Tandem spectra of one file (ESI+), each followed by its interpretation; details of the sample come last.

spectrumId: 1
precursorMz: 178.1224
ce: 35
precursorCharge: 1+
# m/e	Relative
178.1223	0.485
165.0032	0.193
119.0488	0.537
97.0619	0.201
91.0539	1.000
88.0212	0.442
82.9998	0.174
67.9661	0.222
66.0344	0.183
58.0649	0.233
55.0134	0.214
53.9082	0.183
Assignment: Composition C11H16NO+; not identified further. Estimated probability 0.92. It comes off at 477 s.
Peak assignments: 58.0649 C3H8N+; 66.0344 C4H4N+; 91.0539 C7H7+ (loss of C4H9NO); 119.0488 C8H7O+ (loss of C3H9N); 178.1223 precursor

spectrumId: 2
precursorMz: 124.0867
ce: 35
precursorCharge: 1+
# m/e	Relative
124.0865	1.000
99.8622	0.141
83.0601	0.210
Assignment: Composition C6H10N3+; not identified further. This ion alone may not settle the call. Estimated probability 0.96. It comes off at 469 s.
Peak assignments: 83.0601 C4H7N2+ (loss of C2H3N); 124.0865 precursor

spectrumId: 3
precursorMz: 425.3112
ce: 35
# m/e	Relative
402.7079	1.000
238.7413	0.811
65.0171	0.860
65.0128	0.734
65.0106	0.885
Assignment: No confident match or formula. It comes off at 504 s.

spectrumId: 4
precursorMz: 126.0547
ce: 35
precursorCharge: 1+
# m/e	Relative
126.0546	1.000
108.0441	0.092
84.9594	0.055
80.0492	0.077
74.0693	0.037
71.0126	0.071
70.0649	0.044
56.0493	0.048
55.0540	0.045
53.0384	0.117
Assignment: C6H8NO2+; most likely C6H7NO2 as [M+H]+. No structure assigned. Estimated probability 0.95. It comes off at 340 s.
Structure candidates for C6H7NO2 [M+H]+, most likely first: 0.06 2-methyl-4H-1,4-oxazepin-5-one, CC1=CNC(=O)C=CO1; 0.04 Cc1c[nH]c(=O)cc1O; 0.03 4-hydroxy-3-methyl-1H-pyridin-2-one, Cc1c(O)cc[nH]c1=O; 0.87 not listed
Peak assignments: 53.0384 C4H5+ (loss of C2H3NO2); 55.0540 C4H7+ (loss of C2HNO2); 56.0493 C3H6N+ (loss of C3H2O2); 70.0649 C4H8N+ (loss of C2O2); 71.0126 C3H3O2+ (loss of C3H5N); 80.0492 C5H6N+ (loss of CH2O2); 108.0441 C6H6NO+ (loss of H2O); 126.0546 precursor

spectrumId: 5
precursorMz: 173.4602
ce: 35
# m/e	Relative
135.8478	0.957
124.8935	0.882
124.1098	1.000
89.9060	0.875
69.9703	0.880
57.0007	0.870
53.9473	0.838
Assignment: Unknown. It comes off at 380 s.

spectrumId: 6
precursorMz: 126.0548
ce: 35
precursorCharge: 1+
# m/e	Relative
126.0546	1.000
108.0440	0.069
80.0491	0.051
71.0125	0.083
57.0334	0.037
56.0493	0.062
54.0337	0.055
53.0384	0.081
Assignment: C6H8NO2+; most likely C6H7NO2 as [M+H]+. No structure assigned. Estimated probability 0.94. It comes off at 344 s.
Structure candidates for C6H7NO2 [M+H]+, most likely first: 0.06 2-methyl-4H-1,4-oxazepin-5-one, CC1=CNC(=O)C=CO1; 0.04 Cc1occc(=O)c1N (in silico); 0.03 Cc1c(N)occc1=O (in silico); 0.87 not listed
Peak assignments: 53.0384 C4H5+ (loss of C2H3NO2); 54.0337 C3H4N+ (loss of C3H4O2); 56.0493 C3H6N+ (loss of C3H2O2); 57.0334 C3H5O+ (loss of C3H3NO); 71.0125 C3H3O2+ (loss of C3H5N); 80.0491 C5H6N+ (loss of CH2O2); 108.0440 C6H6NO+ (loss of H2O); 126.0546 precursor

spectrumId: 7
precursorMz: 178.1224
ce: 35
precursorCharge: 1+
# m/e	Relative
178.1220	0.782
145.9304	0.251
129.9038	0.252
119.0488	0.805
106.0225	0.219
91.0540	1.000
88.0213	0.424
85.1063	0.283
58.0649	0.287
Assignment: Composition C11H16NO+; not identified further. Estimated probability 1.00. It comes off at 495 s.
Structure candidates for C11H16NO [M]+, most likely first: 0.31 trimethyl(phenacyl)azanium, C[N+](C)(C)CC(=O)c1ccccc1; 0.69 not listed
Peak assignments: 58.0649 C3H8N+; 91.0540 C7H7+ (loss of C4H9NO); 119.0488 C8H7O+ (loss of C3H9N); 178.1220 precursor

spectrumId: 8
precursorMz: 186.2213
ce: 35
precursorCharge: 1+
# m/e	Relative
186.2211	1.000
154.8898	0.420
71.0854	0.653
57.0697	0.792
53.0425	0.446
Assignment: Composition C12H28N+; not identified further. Estimated probability 1.00. It comes off at 495 s.
Peak assignments: 57.0697 C4H9+; 71.0854 C5H11+; 186.2211 precursor

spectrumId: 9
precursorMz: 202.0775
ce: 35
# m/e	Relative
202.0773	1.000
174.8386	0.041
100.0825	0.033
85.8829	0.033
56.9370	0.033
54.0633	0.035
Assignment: No confident match or formula. It comes off at 327 s.

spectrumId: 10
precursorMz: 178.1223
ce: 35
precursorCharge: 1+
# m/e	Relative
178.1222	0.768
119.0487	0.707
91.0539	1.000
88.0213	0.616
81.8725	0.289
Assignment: Composition C11H16NO+; not identified further. Estimated probability 0.99. It comes off at 499 s.
Peak assignments: 91.0539 C7H7+ (loss of C4H9NO); 119.0487 C8H7O+ (loss of C3H9N); 178.1222 precursor

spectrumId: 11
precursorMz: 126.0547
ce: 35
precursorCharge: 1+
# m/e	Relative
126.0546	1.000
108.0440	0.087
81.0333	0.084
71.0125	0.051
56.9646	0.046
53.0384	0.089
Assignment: C6H8NO2+; most likely C6H7NO2 as [M+H]+. No structure assigned. Estimated probability 0.89. It comes off at 331 s.
Structure candidates for C6H7NO2 [M+H]+, most likely first: 0.36 6-(hydroxymethyl)pyridin-3-ol, OCc1ccc(O)cn1; 0.04 4-Aminocatechol, Nc1ccc(O)c(O)c1; 0.04 aminohydroquinone, Nc1cc(O)ccc1O; 0.56 not listed
Peak assignments: 53.0384 C4H5+ (loss of C2H3NO2); 71.0125 C3H3O2+ (loss of C3H5N); 81.0333 C5H5O+ (loss of CH3NO); 108.0440 C6H6NO+ (loss of H2O); 126.0546 precursor

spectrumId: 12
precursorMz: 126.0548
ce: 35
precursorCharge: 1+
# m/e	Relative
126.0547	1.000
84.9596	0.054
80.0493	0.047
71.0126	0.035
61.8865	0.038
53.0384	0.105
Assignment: Composition C6H8NO2+; not identified further. Estimated probability 0.98. It comes off at 334 s.
Structure candidates for C6H7NO2 [M+H]+, most likely first: 0.18 4-Aminocatechol, Nc1ccc(O)c(O)c1; 0.08 3,6-Dihydronicotinic acid, O=C(O)C1C=CCN=C1; 0.06 3-aminobenzene-1,2-diol, Nc1cccc(O)c1O; 0.68 not listed
Peak assignments: 53.0384 C4H5+ (loss of C2H3NO2); 71.0126 C3H3O2+ (loss of C3H5N); 80.0493 C5H6N+ (loss of CH2O2); 126.0547 precursor

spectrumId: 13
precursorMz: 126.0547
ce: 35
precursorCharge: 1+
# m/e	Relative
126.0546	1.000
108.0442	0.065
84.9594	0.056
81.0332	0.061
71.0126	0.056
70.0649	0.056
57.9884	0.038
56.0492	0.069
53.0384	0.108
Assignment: C6H8NO2+; most likely C6H7NO2 as [M+H]+. No structure assigned. Estimated probability 0.95. It comes off at 351 s.
Structure candidates for C6H7NO2 [M+H]+, most likely first: 0.06 2-methyl-4H-1,4-oxazepin-5-one, CC1=CNC(=O)C=CO1; 0.04 Cc1c[nH]c(=O)cc1O; 0.03 4-hydroxy-3-methyl-1H-pyridin-2-one, Cc1c(O)cc[nH]c1=O; 0.87 not listed
Peak assignments: 53.0384 C4H5+ (loss of C2H3NO2); 56.0492 C3H6N+ (loss of C3H2O2); 70.0649 C4H8N+ (loss of C2O2); 71.0126 C3H3O2+ (loss of C3H5N); 81.0332 C5H5O+ (loss of CH3NO); 108.0442 C6H6NO+ (loss of H2O); 126.0546 precursor

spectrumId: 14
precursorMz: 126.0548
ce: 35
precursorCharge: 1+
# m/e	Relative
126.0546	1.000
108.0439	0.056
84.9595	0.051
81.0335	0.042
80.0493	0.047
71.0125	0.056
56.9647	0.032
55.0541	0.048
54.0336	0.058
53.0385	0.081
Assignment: C6H8NO2+; most likely C6H7NO2 as [M+H]+. No structure assigned. Estimated probability 0.93. It comes off at 325 s.
Structure candidates for C6H7NO2 [M+H]+, most likely first: 0.06 2-methyl-4H-1,4-oxazepin-5-one, CC1=CNC(=O)C=CO1; 0.04 Cc1c[nH]c(=O)cc1O; 0.03 4-hydroxy-3-methyl-1H-pyridin-2-one, Cc1c(O)cc[nH]c1=O; 0.87 not listed
Peak assignments: 53.0385 C4H5+ (loss of C2H3NO2); 54.0336 C3H4N+ (loss of C3H4O2); 55.0541 C4H7+ (loss of C2HNO2); 71.0125 C3H3O2+ (loss of C3H5N); 80.0493 C5H6N+ (loss of CH2O2); 81.0335 C5H5O+ (loss of CH3NO); 108.0439 C6H6NO+ (loss of H2O); 126.0546 precursor

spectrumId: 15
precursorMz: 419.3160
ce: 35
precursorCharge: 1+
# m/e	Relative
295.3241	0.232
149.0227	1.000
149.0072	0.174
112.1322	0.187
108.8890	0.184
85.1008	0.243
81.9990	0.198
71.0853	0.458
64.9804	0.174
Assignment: Composition C26H43O4+; not identified further. Estimated probability 0.97. It comes off at 479 s.
Structure candidates for C26H42O4 [M+H]+, most likely first: 0.26 Diisononyl phthalate, CC(C)CCCCCCOC(=O)c1ccccc1C(=O)OCCCCCCC(C)C; 0.06 Octyl decyl phthalate, CCCCCCCCCCOC(=O)c1ccccc1C(=O)OCCCCCCCC; 0.05 Maxacalcitol, C=C1C(=CC=C2CCCC3(C)C2CCC3C(C)OCCC(C)(C)O)CC(O)CC1O; 0.03 CC(C)CCCCCCCCCCCOC(=O)c1ccccc1C(=O)OCC(C)C; 0.03 Dinonyl phthalate, CCCCCCCCCOC(=O)c1ccccc1C(=O)OCCCCCCCCC; 0.57 not listed
Peak assignments: 71.0853 C5H11+; 85.1008 C6H13+; 149.0227 C8H5O3+

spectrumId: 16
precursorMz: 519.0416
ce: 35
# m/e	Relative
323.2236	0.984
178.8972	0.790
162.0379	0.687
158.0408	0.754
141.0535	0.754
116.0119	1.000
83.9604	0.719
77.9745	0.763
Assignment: Unknown. It comes off at 479 s.

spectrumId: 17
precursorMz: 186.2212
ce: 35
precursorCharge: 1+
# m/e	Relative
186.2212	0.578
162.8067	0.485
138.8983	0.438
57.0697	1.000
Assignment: Composition C12H28N+; not identified further. Estimated probability 0.97. It comes off at 488 s.
Peak assignments: 57.0697 C4H9+; 186.2212 precursor

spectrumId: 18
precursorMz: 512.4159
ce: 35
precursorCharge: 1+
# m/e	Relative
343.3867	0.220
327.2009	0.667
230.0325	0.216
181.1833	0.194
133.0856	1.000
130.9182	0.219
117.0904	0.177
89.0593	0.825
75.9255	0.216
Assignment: C26H58NO8+; most likely C26H54O8 as [M+NH4]+. No structure assigned. Estimated probability 0.91. It comes off at 349 s.
Structure candidates for C26H54O8 [M+NH4]+, most likely first: 0.30 Dodecylheptaglycol, CCCCCCCCCCCCOCCOCCOCCOCCOCCOCCOCCO; 0.05 CCCCCCCCCCC(C)OCCOCCOCCOCCOCCOCCOCCO (in silico); 0.65 not listed
Peak assignments: 89.0593 C4H9O2+; 117.0904 C6H13O2+; 133.0856 C6H13O3+; 327.2009 C14H31O8+

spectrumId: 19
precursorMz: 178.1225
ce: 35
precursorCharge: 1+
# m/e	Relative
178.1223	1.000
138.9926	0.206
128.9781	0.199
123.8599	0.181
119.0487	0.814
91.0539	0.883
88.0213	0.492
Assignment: Composition C11H16NO+; not identified further. Estimated probability 1.00. It comes off at 487 s.
Structure candidates for C11H16NO [M]+, most likely first: 0.12 [(E)-2-(4-hydroxyphenyl)ethenyl]-trimethylazanium, C[N+](C)(C)C=Cc1ccc(O)cc1; 0.10 trimethyl(phenacyl)azanium, C[N+](C)(C)CC(=O)c1ccccc1; 0.06 trimethyl-(4-methylbenzoyl)azanium, Cc1ccc(C(=O)[N+](C)(C)C)cc1; 0.05 (2-formylphenyl)methyl-trimethylazanium, C[N+](C)(C)Cc1ccccc1C=O; 0.67 not listed
Peak assignments: 91.0539 C7H7+ (loss of C4H9NO); 119.0487 C8H7O+ (loss of C3H9N); 178.1223 precursor

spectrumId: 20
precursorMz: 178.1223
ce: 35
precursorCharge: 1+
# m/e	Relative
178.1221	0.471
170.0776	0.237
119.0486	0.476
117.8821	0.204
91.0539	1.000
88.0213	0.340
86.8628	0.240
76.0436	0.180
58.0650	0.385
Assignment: Composition C11H16NO+; not identified further. Estimated probability 1.00. It comes off at 492 s.
Structure candidates for C11H16NO [M]+, most likely first: 0.31 trimethyl(phenacyl)azanium, C[N+](C)(C)CC(=O)c1ccccc1; 0.69 not listed
Peak assignments: 58.0650 C3H8N+; 91.0539 C7H7+ (loss of C4H9NO); 119.0486 C8H7O+ (loss of C3H9N); 178.1221 precursor

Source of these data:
Instrument: Obitrap ID-X Tribrid
Study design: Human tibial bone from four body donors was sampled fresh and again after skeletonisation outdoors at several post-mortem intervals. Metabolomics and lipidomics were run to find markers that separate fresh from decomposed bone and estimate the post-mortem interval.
Sample metadata: method: HILIC, positive ESI, metabolomics; run type: blank
Dataset: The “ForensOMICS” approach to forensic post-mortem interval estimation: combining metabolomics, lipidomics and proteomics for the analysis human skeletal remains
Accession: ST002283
